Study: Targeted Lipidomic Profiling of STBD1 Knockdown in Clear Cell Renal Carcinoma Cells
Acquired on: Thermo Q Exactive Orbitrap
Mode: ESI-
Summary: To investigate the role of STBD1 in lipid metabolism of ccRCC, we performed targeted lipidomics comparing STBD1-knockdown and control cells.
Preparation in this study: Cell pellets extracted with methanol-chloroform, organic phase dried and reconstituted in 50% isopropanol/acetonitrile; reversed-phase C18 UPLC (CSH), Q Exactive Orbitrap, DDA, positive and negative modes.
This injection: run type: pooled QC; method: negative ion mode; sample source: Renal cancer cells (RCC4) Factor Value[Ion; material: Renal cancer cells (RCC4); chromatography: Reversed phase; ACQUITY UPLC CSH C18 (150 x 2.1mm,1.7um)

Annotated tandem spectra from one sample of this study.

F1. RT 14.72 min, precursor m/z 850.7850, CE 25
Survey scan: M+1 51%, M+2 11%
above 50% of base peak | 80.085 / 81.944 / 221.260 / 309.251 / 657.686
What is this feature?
Unassigned.

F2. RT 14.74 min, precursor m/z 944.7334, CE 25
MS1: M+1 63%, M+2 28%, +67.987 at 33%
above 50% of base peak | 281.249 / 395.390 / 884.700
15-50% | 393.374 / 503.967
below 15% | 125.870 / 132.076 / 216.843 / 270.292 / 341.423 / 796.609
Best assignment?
Main product ions: 796.609 C42H87NO10P-, 395.390 C26H51O2-, 393.374 C26H49O2-, 281.249 C18H33O2-. Ion C53H103NO10P-, likely [M+HCOO]- of C52H102NO8P; structure open. Class: Glycerophospholipids.

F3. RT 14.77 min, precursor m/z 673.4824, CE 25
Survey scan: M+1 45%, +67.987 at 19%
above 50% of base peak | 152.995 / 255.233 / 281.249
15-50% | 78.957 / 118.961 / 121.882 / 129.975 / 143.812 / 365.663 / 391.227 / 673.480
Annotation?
Fragments: 281.249 C18H33O2-, 255.233 C16H31O2-. phosphatidic acid; PA 16:0_18:1; C37H71O8P; [M-H]-. Double-bond positions are not determined.

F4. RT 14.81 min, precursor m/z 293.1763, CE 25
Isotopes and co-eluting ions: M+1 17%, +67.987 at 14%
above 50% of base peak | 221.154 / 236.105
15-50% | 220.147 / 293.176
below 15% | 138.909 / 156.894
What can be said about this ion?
Ion C17H25O4-, likely [M-H]- of C17H26O4; structure open.
Possible structures for C17H26O4 [M-H]- (probability): 0.37 CC(C)(C)C1=CC(O)(CCC(=O)O)C=C(C(C)(C)C)C1=O; 0.04 CCOC(=O)C1=CC(O)(C(C)(C)C)C(=O)C(C(C)(C)C)=C1; 0.04 (3,5-ditert-butyl-4-hydroxyphenyl) 3-hydroxypropanoate, CC(C)(C)c1cc(OC(=O)CCO)cc(C(C)(C)C)c1O; 0.55 not listed

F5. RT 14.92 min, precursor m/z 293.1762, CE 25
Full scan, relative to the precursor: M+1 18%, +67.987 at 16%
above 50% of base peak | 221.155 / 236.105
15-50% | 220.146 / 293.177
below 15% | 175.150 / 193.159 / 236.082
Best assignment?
Fragment formulas: 221.155 C14H21O2-, 193.159 C13H21O-. Composition C17H25O4-; not identified further.

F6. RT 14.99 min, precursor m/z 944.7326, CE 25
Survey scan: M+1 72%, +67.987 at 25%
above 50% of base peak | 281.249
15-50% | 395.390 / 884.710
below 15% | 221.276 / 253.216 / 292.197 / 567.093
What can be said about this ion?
Level 3: PC 18:1_26:0 | C52H102NO8P | [M+HCOO]-.

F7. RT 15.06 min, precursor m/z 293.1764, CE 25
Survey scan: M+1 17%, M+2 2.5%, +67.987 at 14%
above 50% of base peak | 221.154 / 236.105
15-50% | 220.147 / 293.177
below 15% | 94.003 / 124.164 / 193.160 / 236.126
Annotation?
Ion C17H25O4-, likely [M-H]- of C17H26O4; structure open.
Possible structures for C17H26O4 [M-H]- (probability): 0.37 CC(C)(C)C1=CC(O)(CCC(=O)O)C=C(C(C)(C)C)C1=O; 0.04 CCOC(=O)C1=CC(O)(C(C)(C)C)C(=O)C(C(C)(C)C)=C1; 0.04 (3,5-ditert-butyl-4-hydroxyphenyl) 3-hydroxypropanoate, CC(C)(C)c1cc(OC(=O)CCO)cc(C(C)(C)C)c1O; 0.55 not listed

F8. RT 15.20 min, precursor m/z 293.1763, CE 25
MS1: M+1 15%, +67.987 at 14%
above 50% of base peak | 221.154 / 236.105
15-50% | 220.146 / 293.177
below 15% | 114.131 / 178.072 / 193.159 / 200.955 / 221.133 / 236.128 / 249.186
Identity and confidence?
Composition C17H25O4-; not identified further.

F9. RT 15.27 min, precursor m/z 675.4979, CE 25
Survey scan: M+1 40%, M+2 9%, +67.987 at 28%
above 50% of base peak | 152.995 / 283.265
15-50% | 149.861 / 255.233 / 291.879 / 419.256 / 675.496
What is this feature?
Fragments are those of a phosphatidic acid. Mass fits PA 16:0_18:0, C37H73O8P, as [M-H]-.

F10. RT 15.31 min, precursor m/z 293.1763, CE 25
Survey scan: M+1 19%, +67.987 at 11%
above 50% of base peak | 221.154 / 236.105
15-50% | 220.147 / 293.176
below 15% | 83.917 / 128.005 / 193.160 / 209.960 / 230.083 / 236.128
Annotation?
Ion C17H25O4-, likely [M-H]- of C17H26O4; structure open.
Possible structures for C17H26O4 [M-H]- (probability): 0.36 CC(C)(C)C1=CC(O)(CCC(=O)O)C=C(C(C)(C)C)C1=O; 0.04 CCOC(=O)C1=CC(O)(C(C)(C)C)C(=O)C(C(C)(C)C)=C1; 0.04 (3,5-ditert-butyl-4-hydroxyphenyl) 3-hydroxypropanoate, CC(C)(C)c1cc(OC(=O)CCO)cc(C(C)(C)C)c1O; 0.56 not listed

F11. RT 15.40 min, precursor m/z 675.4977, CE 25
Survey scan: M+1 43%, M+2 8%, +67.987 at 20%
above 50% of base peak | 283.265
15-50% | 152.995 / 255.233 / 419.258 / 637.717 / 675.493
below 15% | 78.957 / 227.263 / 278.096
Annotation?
PA 16:0_18:0, C37H73O8P, [M-H]-; phosphatidic acid by its class-specific fragments.

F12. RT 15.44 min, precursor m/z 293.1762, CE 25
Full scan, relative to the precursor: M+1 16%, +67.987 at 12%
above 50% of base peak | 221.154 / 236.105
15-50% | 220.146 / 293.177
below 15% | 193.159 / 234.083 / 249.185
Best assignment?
Fragment formulas: 249.185 C16H25O2-, 221.154 C14H21O2-. Composition C17H25O4-; not identified further.

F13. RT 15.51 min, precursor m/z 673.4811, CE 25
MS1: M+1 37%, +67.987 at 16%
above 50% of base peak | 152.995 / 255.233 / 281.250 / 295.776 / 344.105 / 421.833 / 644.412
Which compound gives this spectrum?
Fragments: 281.250 C18H33O2-, 255.233 C16H31O2-, 152.995 C3H6O5P-. PA 16:0_18:1, C37H71O8P, [M-H]-; phosphatidic acid by its class-specific fragments.

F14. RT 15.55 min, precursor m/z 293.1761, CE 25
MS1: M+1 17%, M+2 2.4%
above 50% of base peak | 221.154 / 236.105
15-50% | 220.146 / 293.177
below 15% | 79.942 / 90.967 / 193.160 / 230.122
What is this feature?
Composition C17H25O4-; not identified further.

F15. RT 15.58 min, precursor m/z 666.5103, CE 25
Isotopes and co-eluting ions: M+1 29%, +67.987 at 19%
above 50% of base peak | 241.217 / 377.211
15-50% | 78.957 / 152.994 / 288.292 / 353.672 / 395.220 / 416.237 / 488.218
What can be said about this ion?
No confident match or formula.

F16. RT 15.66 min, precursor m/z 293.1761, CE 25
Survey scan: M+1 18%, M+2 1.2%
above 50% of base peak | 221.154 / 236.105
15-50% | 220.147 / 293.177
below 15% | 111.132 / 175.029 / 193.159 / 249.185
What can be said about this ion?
Assigned ions: 249.185 C16H25O2-, 221.154 C14H21O2-, 193.159 C13H21O-. Composition C17H25O4-; not identified further.

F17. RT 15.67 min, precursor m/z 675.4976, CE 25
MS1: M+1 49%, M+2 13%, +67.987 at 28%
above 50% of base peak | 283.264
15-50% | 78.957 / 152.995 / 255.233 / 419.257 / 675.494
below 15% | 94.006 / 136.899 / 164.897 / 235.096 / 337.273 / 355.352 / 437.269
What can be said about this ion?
Peaks explained: 419.257 C21H40O6P-, 283.264 C18H35O2-, 255.233 C16H31O2-, 152.995 C3H6O5P-. Level 3: PA 16:0_18:0 | C37H73O8P | [M-H]-.

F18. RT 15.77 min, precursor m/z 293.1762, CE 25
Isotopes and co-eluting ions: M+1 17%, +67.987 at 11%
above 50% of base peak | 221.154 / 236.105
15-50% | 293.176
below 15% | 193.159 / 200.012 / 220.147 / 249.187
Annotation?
Assigned ions: 249.187 C16H25O2-, 221.154 C14H21O2-, 193.159 C13H21O-. Composition C17H25O4-; not identified further.

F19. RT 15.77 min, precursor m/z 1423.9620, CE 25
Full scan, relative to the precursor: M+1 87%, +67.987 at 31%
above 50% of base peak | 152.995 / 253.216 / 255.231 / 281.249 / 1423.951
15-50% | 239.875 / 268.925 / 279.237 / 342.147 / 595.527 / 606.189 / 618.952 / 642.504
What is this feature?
No confident match or formula.

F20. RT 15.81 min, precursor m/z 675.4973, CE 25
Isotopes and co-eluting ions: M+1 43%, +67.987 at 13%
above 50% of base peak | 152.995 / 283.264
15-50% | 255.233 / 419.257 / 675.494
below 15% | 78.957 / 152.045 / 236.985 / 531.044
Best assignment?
Main product ions: 419.257 C21H40O6P-, 283.264 C18H35O2-, 255.233 C16H31O2-. phosphatidic acid; PA 16:0_18:0; C37H73O8P; [M-H]-. Branching and the place of the chain on the backbone are not determined.

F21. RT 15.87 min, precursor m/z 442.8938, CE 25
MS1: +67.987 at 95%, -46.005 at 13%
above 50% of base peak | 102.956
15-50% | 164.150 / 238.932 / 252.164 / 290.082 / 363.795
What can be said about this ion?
No confident match or formula.

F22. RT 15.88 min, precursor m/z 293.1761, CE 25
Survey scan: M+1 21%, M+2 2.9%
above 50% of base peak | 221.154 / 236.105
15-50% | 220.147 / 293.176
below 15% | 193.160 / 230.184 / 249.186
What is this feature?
Composition C17H25O4-; not identified further.

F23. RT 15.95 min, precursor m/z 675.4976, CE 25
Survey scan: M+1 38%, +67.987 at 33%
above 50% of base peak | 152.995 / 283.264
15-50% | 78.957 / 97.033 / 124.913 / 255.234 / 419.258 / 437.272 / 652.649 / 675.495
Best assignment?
Fragment formulas: 283.264 C18H35O2-, 255.234 C16H31O2-. phosphatidic acid; PA 16:0_18:0; C37H73O8P; [M-H]-.

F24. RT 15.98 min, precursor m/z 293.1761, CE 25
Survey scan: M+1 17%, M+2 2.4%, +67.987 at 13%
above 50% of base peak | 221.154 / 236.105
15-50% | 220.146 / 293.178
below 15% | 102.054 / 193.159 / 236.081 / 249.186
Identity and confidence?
Main product ions: 221.154 C14H21O2-, 193.159 C13H21O-. Composition C17H25O4-; not identified further.

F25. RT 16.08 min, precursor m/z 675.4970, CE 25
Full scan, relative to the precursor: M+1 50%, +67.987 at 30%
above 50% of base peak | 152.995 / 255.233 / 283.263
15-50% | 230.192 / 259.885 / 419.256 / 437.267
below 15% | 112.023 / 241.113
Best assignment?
Fragments are those of a phosphatidic acid. Mass fits PA 16:0_18:0, C37H73O8P, as [M-H]-.

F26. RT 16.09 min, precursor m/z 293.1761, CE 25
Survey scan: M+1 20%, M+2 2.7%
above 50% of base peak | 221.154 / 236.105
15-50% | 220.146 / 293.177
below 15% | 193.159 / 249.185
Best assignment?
Fragment formulas: 221.154 C14H21O2-, 193.159 C13H21O-. Composition C17H25O4-; not identified further.

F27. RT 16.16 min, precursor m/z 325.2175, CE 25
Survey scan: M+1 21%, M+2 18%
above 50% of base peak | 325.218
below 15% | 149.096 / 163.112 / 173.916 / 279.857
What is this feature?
Main product ions: 163.112 C11H15O-, 149.096 C10H13O-. Composition C22H29O2-; not identified further.

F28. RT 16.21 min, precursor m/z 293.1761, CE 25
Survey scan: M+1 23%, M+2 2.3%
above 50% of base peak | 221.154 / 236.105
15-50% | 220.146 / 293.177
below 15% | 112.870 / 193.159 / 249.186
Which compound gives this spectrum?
Composition C17H25O4-; not identified further.

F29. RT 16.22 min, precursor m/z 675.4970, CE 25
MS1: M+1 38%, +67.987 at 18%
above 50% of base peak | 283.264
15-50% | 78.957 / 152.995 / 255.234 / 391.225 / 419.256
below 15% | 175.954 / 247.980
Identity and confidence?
Assigned ions: 419.256 C21H40O6P-, 283.264 C18H35O2-, 152.995 C3H6O5P-. Lipid: PA 16:0_18:0 (C37H73O8P, [M-H]-). The spectrum gives chain length, not branching or attachment site.
